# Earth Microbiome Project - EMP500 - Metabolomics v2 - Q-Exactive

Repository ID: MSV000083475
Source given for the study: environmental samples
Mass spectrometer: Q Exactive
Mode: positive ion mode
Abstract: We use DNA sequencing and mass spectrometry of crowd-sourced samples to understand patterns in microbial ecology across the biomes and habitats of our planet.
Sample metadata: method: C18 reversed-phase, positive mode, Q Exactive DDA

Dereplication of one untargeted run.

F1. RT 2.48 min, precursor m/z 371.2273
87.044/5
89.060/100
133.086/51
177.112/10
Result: Ion formula C16H35O9+; adduct and structure open.
Peak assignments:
87.044: C4H7O2+
89.060: C4H9O2+
133.086: C6H13O3+
177.112: C8H17O4+ (loss of C8H18O5)

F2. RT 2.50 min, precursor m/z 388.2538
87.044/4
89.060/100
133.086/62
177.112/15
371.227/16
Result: [M+NH4]+ of C16H34O9: Octaethylene glycol, OCCOCCOCCOCCOCCOCCOCCOCCO.
Ranked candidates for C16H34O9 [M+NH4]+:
Octaethylene glycol, OCCOCCOCCOCCOCCOCCOCCOCCO 90%
not listed 10%
Peak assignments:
87.044: C4H7O2+
89.060: C4H9O2+ (piece *CCOCCO)
133.086: C6H13O3+ (piece *CCOCCOCCO)
177.112: C8H17O4+ (piece *CCOCCOCCOCCO)
371.227: C16H35O9+ (loss of NH3)

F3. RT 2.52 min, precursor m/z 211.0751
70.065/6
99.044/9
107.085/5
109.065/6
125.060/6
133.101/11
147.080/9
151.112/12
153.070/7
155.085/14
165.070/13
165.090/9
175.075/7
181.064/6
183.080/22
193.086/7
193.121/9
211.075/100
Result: The ion is best explained as C14H11O2+.
Peak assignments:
153.070: C12H9+ (loss of C2H2O2)
155.085: C12H11+ (loss of C2O2)
165.070: C13H9+ (loss of CH2O2)
181.064: C13H9O+ (loss of CH2O)
183.080: C13H11O+ (loss of CO)
211.075: precursor

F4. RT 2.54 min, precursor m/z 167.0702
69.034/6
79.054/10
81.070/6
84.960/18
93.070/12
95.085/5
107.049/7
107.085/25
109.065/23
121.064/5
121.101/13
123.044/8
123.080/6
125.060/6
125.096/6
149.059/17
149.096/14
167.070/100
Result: Ion formula C9H11O3+; adduct and structure open.
Ranked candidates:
COc1cc(CO)cc(OC)c1O as [M+H-H2O]+ 6%
2,4-Dimethoxybenzaldehyde, COc1ccc(C=O)c(OC)c1 as [M+H]+ 4%
not listed 90%
Peak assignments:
69.034: C4H5O+ (loss of C5H6O2)
79.054: C6H7+ (loss of C3H4O3)
81.070: C6H9+ (loss of C3H2O3)
93.070: C7H9+ (loss of C2H2O3)
95.085: C7H11+ (loss of C2O3)
107.049: C7H7O+ (loss of C2H4O2)
109.065: C7H9O+ (loss of C2H2O2)
121.064: C8H9O+ (loss of CH2O2)
123.044: C7H7O2+ (loss of C2H4O)
123.080: C8H11O+ (loss of CO2)
125.060: C7H9O2+ (loss of C2H2O)
149.059: C9H9O2+ (loss of H2O)
167.070: precursor

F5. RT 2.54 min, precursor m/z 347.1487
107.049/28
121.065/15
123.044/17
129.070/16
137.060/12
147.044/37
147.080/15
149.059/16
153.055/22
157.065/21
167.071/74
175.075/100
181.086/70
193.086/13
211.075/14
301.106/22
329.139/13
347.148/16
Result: Ion formula C19H23O6+; adduct and structure open.
Peak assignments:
107.049: C7H7O+
121.065: C8H9O+
123.044: C7H7O2+
129.070: C10H9+
137.060: C8H9O2+
147.044: C9H7O2+
147.080: C10H11O+
149.059: C9H9O2+ (loss of C10H14O4)
153.055: C8H9O3+ (loss of C11H14O3)
157.065: C11H9O+ (loss of C8H14O5)
167.071: C9H11O3+ (loss of C10H12O3)
175.075: C11H11O2+ (loss of C8H12O4)
181.086: C10H13O3+ (loss of C9H10O3)
193.086: C11H13O3+ (loss of C8H10O3)
211.075: C14H11O2+ (loss of C5H12O4)
301.106: C17H17O5+ (loss of C2H6O)
329.139: C19H21O5+ (loss of H2O)
347.148: precursor

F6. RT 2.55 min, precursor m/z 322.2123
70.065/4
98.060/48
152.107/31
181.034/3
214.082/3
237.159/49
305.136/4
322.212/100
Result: Likely formula C17H27N3O3 ([M+H]+, ion C17H28N3O3+).
Peak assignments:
70.065: C4H8N+
98.060: C5H8NO+
152.107: C9H14NO+ (loss of C8H14N2O2)
237.159: C13H21N2O2+ (loss of C4H7NO)
322.212: precursor

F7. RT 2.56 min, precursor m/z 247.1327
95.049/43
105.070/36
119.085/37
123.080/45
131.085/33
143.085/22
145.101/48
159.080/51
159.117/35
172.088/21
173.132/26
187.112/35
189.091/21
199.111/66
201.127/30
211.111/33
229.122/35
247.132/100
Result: Ion formula C15H19O3+; adduct and structure open.
Peak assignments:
95.049: C6H7O+ (loss of C9H12O2)
105.070: C8H9+ (loss of C7H10O3)
119.085: C9H11+ (loss of C6H8O3)
123.080: C8H11O+ (loss of C7H8O2)
131.085: C10H11+ (loss of C5H8O3)
143.085: C11H11+ (loss of C4H8O3)
145.101: C11H13+ (loss of C4H6O3)
159.080: C11H11O+ (loss of C4H8O2)
159.117: C12H15+ (loss of C3H4O3)
172.088: C12H12O+•
173.132: C13H17+ (loss of C2H2O3)
187.112: C13H15O+ (loss of C2H4O2)
189.091: C12H13O2+ (loss of C3H6O)
199.111: C14H15O+ (loss of CH4O2)
201.127: C14H17O+ (loss of CH2O2)
211.111: C15H15O+ (loss of 2 H2O)
229.122: C15H17O2+ (loss of H2O)
247.132: precursor

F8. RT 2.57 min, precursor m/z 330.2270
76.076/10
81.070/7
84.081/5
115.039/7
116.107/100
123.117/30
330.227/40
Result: Likely formula C17H31NO5 ([M+H]+, ion C17H32NO5+).
Ranked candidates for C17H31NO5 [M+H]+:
COCCN1C(C)(C)CC(OC(=O)CCCC(=O)O)CC1(C)C (in silico) 9%
COCCN1C(C)(C)CC(OC(=O)CCC(=O)OC)CC1(C)C (in silico) 6%
not listed 85%
Peak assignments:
76.076: C3H10NO+
81.070: C6H9+
84.081: C5H10N+
115.039: C5H7O3+
116.107: C6H14NO+
123.117: C9H15+
330.227: precursor
